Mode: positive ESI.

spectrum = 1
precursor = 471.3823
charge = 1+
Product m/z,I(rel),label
109.101,5,C8H13+
159.116,4,C12H15+
189.166,10,
191.175,5,
211.059,10,
217.159,13,C15H21O+
369.279,8,C25H37O2+
369.317,4,
427.363,5,
437.339,5,C30H45O2+ (CH6O lost)
453.372,100,C31H49O2+ (H2O lost)
454.378,25,C31H50O2+•
455.349,9,C30H47O3+ (CH4 lost)
471.384,77,C31H51O3+ (precursor)
Annotation: C31H51O3+; most likely C31H50O3 as [M+H]+. No structure assigned. Confidence 0.90. Retention 12.2 min.

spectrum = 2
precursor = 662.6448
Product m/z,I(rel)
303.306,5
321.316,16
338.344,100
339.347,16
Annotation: Not annotated. Retention 14.2 min.

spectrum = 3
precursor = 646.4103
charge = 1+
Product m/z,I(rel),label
255.103,22,C19H13N+•
283.170,14,C19H23O2+
299.201,58,
300.209,19,C20H28O2+•
311.166,100,C23H21N+•
313.181,47,C23H23N+•
369.206,14,C23H29O4+
371.224,33,C26H29NO+•
491.246,16,
533.289,32,C33H41O6+
583.379,20,C39H51O4+ (CH5NO2 lost)
611.375,17,
629.386,62,
630.393,15,C40H54O6+•
Annotation: Ion formula C40H56NO6+; adduct and structure open. Confidence 1.00. Retention 14.1 min.

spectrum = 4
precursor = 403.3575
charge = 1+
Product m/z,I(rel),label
95.085,7,C7H11+
109.101,8,C8H13+
111.080,18,C7H11O+
129.090,12,C7H13O2+
135.116,7,C10H15+
153.127,18,C10H17O+
163.147,5,
171.138,24,C10H19O2+
193.158,6,C13H21O+
199.168,5,C12H23O2+
205.195,22,C15H25+
385.346,77,C27H45O+ (H2O lost)
386.351,16,
403.357,100,C27H47O2+ (precursor)
Annotation: Ion formula C27H47O2+; adduct and structure open. Confidence 1.00. Retention 12.0 min.

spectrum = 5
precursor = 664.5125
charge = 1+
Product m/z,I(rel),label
93.071,13,C7H9+
159.115,11,
177.059,12,
229.145,13,C15H19NO+•
275.203,33,
337.275,100,C24H35N+•
338.282,16,
349.237,29,C21H33O4+
491.373,27,C30H51O5+
517.387,15,C32H53O5+
531.400,33,
571.433,23,C36H59O5+ (C3H11NO2 lost)
611.471,27,C35H65NO7+•
629.472,12,
Annotation: Ion formula C39H70NO7+; adduct and structure open. Confidence 0.97. Retention 14.7 min.

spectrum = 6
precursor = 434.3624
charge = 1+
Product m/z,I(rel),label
85.065,23,C5H9O+
111.080,12,C7H11O+
205.196,4,
417.337,100,C27H45O3+ (NH3 lost)
418.341,20,
434.364,39,C27H48NO3+ (precursor)
Annotation: Tentative composition C27H48NO3+. Confidence 0.55. Retention 13.3 min.

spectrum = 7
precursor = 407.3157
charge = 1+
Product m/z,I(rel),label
107.086,4,C8H11+
133.101,7,
135.117,5,C10H15+
161.096,14,C11H13O+
179.107,100,C11H15O2+
180.110,7,
197.117,5,C11H17O3+
407.317,18,C25H43O4+ (precursor)
Annotation: C25H43O4+; most likely C25H42O4 as [M+H]+. No structure assigned. Confidence 0.92. Retention 13.8 min.
Candidates for C25H42O4 [M+H]+, with the chance of each: 21% CCCCCCCCCCCCCC(=O)OC1CC(C)(C)C2=CC(=O)OC2(C)C1 (in silico); 79% something else

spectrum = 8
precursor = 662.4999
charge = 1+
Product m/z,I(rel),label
109.100,10,C8H13+
119.085,12,C9H11+
121.102,11,
261.222,13,
269.174,11,C15H25O4+
275.203,33,
335.260,100,C24H33N+•
336.264,14,
349.240,31,C24H31NO+•
529.388,49,C33H53O5+
530.399,11,C36H52NO2+
569.421,20,C36H57O5+ (C3H11NO2 lost)
609.452,22,C39H61O5+ (2 H2O + NH3 lost)
627.468,11,
Annotation: Ion formula C39H68NO7+; adduct and structure open. Confidence 0.99. Retention 13.9 min.

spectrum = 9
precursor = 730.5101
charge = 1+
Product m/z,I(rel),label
95.087,18,
109.100,64,C8H13+
119.085,21,C9H11+
125.096,17,C8H13O+
139.112,40,C9H15O+
155.106,37,C9H15O2+
173.122,21,
227.129,20,C15H17NO+•
229.142,100,C12H21O4+
277.216,25,C18H29O2+
351.250,22,
383.243,20,C21H35O6+
401.251,15,C21H37O7+
730.512,57,C39H72NO11+ (precursor)
Annotation: C39H72NO11+; most likely C39H68O11 as [M+NH4]+. No structure assigned. Confidence 0.90. Retention 12.8 min.

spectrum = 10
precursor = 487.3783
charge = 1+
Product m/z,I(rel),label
123.117,13,C9H15+
161.131,23,C12H17+
191.180,15,
217.197,33,
223.133,18,C13H19O3+
245.224,14,
291.232,17,C19H31O2+
443.350,12,C29H47O3+ (C2H4O lost)
451.358,22,C31H47O2+ (2 H2O lost)
453.372,17,
469.369,100,C31H49O3+ (H2O lost)
470.371,21,
471.383,63,
487.378,36,C31H51O4+ (precursor)
Annotation: Ion formula C31H51O4+; adduct and structure open. Confidence 0.99. Retention 12.0 min.

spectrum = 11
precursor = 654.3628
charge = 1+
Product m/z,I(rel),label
107.049,25,C7H7O+
145.101,12,C11H13+
149.095,42,C10H13O+
161.098,18,
173.098,10,
265.157,24,C19H21O+
275.142,10,C20H19O+
283.167,12,
289.180,22,C18H25O3+
293.154,48,
311.165,100,C23H21N+•
312.166,12,
577.319,21,
637.306,27,
Annotation: Ion formula C37H52NO9+; adduct and structure open. Likely class: Prenol lipids. Confidence 1.00. Retention 11.7 min.

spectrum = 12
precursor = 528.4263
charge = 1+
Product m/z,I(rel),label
135.117,10,C10H15+
181.123,6,C11H17O2+
255.160,100,C17H21NO+•
256.163,11,
313.275,48,
314.279,6,
493.391,49,
494.395,10,
Annotation: Ion formula C30H58NO6+; adduct and structure open. Likely class: Glycerolipids. Confidence 0.99. Retention 14.4 min.

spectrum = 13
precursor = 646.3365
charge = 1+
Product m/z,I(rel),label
105.033,19,C7H5O+
131.049,100,C9H7O+
147.118,8,
173.126,10,
229.142,14,C12H21O4+
241.155,9,
271.206,24,
281.189,26,C20H25O+
299.203,54,
300.204,10,
313.274,30,C19H37O3+
467.370,9,
569.288,56,C36H41O6+ (C2H7NO2 lost)
570.295,9,
Annotation: C38H48NO8+; most likely C38H44O8 as [M+NH4]+. No structure assigned. Confidence 0.95. Retention 11.9 min.

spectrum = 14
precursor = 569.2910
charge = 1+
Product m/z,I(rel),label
103.053,9,C8H7+
105.033,19,C7H5O+
107.049,30,C7H7O+
119.086,9,C9H11+
121.100,7,
131.048,100,C9H7O+
132.050,7,
161.097,6,C11H13O+
177.127,82,C12H17O+
253.196,12,C19H25+
271.209,10,
281.189,18,C20H25O+
299.202,35,
569.291,10,C36H41O6+ (precursor)
Annotation: Ion formula C36H41O6+; adduct and structure open. Likely class: Prenol lipids. Confidence 0.95. Retention 11.5 min.

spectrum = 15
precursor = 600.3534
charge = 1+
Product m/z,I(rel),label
151.111,22,C10H15O+
207.116,8,C16H15+
225.127,10,C16H17O+
237.127,10,C17H17O+
239.105,8,C16H15O2+
249.164,10,C19H21+
253.123,9,C17H17O2+
267.174,35,C19H23O+
277.158,33,C20H21O+
295.169,100,C20H23O2+
296.173,10,
313.181,33,C23H23N+•
337.179,16,C22H25O3+
355.194,21,
Annotation: Ion formula C34H50NO8+; adduct and structure open. Likely class: Prenol lipids. Confidence 0.99. Retention 12.1 min.

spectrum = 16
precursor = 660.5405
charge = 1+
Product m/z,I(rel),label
227.129,23,C15H17NO+•
229.144,93,C12H21O4+
269.174,15,C15H25O4+
277.216,17,C18H29O2+
311.165,11,
313.275,100,C22H35N+•
314.278,23,
351.257,24,
369.264,19,
467.376,81,
468.376,16,
507.410,24,
589.489,11,
597.363,11,
Annotation: Ion formula C37H74NO8+; adduct and structure open. Confidence 0.99. Retention 13.5 min.

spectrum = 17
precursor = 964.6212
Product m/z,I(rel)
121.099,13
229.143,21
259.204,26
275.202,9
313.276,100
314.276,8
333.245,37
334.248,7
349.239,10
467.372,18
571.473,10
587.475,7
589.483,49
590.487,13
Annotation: No confident match or formula. Retention 12.6 min.

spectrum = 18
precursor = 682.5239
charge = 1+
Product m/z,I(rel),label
93.070,28,C7H9+
95.084,26,C7H11+
109.101,48,C8H13+
135.117,40,C10H15+
149.133,33,
229.146,53,C15H19NO+•
243.214,40,
261.222,61,
335.259,85,C24H33N+•
337.277,54,C24H35N+•
489.369,26,
529.397,33,
613.487,100,
614.487,28,
Annotation: Ion formula C37H73NNaO8+; adduct and structure open. Another ion of the same compound would help confirm this. Confidence 0.94. Retention 13.5 min.

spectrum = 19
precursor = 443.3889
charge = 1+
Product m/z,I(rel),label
95.085,23,C7H11+
109.101,46,C8H13+
123.116,35,C9H15+
135.117,22,C10H15+
163.148,30,C12H19+
177.164,21,
191.181,24,
205.195,84,C15H25+
219.174,29,C15H23O+
219.210,53,C16H27+
237.184,26,C15H25O2+
279.234,20,
427.395,38,
443.389,100,C30H51O2+ (precursor)
Annotation: C30H51O2+; most likely C30H50O2 as [M+H]+. No structure assigned. Confidence 0.94. Retention 14.7 min.

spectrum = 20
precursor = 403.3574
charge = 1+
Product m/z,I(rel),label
95.085,10,C7H11+
109.102,11,C8H13+
111.080,9,C7H11O+
123.116,5,C9H15+
149.131,7,
163.148,6,C12H19+
181.158,9,C12H21O+
185.153,6,C11H21O2+
191.180,6,C14H23+
205.195,40,C15H25+
219.210,7,C16H27+
385.347,38,
386.354,7,
403.358,100,C27H47O2+ (precursor)
Annotation: Ion formula C27H47O2+; adduct and structure open. Confidence 1.00. Retention 12.5 min.

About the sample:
Species: Euphorbia segetalis
MS platform: Maxis II q-TOF
Study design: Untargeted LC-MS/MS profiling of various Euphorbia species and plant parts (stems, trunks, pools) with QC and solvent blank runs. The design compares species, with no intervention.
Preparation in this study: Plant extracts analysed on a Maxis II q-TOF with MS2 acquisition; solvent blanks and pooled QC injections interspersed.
Project: Various plant parts
